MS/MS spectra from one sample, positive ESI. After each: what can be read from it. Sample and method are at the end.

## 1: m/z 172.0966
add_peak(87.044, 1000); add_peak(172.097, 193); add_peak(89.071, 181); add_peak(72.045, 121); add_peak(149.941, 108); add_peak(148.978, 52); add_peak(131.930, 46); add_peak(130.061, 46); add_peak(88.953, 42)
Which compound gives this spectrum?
Ion formula C8H14NO3+; adduct and structure open. (p = 0.91). Observed at 450 s.
Peaks: 172.097 C8H14NO3+ precursor; 87.044 C4H7O2+ (loss of C4H7NO); 72.045 C3H6NO+

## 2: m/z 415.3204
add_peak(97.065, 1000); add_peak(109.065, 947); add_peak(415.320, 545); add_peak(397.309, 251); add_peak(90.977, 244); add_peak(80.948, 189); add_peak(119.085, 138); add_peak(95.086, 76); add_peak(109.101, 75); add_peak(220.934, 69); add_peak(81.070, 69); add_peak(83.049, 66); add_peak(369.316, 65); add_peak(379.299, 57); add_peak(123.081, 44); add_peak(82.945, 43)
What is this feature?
Ion formula C27H43O3+; adduct and structure open. Likely class: Steroids and steroid derivatives. (p = 1.00). Observed at 451 s.
Peaks: 415.320 C27H43O3+ precursor; 397.309 C27H41O2+ (loss of H2O); 379.299 C27H39O+ (loss of 2 H2O); 369.316 C26H41O+ (loss of CH2O2); 123.081 C8H11O+; 119.085 C9H11+; 109.101 C8H13+; 109.065 C7H9O+; 97.065 C6H9O+; 95.086 C7H11+; 83.049 C5H7O+; 81.070 C6H9+

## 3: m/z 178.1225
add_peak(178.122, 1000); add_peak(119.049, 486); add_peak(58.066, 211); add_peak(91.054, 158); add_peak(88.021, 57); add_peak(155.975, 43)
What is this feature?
Ion formula C11H16NO+; adduct and structure open. (p = 1.00). Observed at 459 s.
Peaks: 178.122 C11H16NO+ precursor; 119.049 C8H7O+ (loss of C3H9N); 91.054 C7H7+ (loss of C4H9NO); 58.066 C3H8N+
Chance of each structure for C11H16NO [M]+: (3-formylphenyl)methyl-trimethylazanium, C[N+](C)(C)Cc1cccc(C=O)c1 34%; (2-formylphenyl)methyl-trimethylazanium, C[N+](C)(C)Cc1ccccc1C=O 27%; trimethyl(phenacyl)azanium, C[N+](C)(C)CC(=O)c1ccccc1 16%; (4-formylphenyl)methyl-trimethylazanium, C[N+](C)(C)Cc1ccc(C=O)cc1 4%; other 19%

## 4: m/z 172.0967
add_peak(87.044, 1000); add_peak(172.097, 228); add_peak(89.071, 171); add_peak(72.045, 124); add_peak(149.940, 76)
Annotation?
Ion formula C8H14NO3+; adduct and structure open. (p = 0.91). Observed at 461 s.
Peaks: 172.097 C8H14NO3+ precursor; 87.044 C4H7O2+ (loss of C4H7NO); 72.045 C3H6NO+

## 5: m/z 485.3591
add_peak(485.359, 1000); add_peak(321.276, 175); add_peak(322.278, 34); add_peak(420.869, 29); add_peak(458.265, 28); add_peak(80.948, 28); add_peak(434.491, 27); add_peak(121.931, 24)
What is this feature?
No confident match or formula. Observed at 466 s.

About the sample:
Source: Mus musculus
Acquired on: Q Exactive
Preparation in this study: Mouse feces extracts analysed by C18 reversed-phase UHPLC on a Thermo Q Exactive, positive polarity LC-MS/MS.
Sample: material: feces; medium: low-fat diet; genotype: wild type
Dataset: SEED - Fpr1
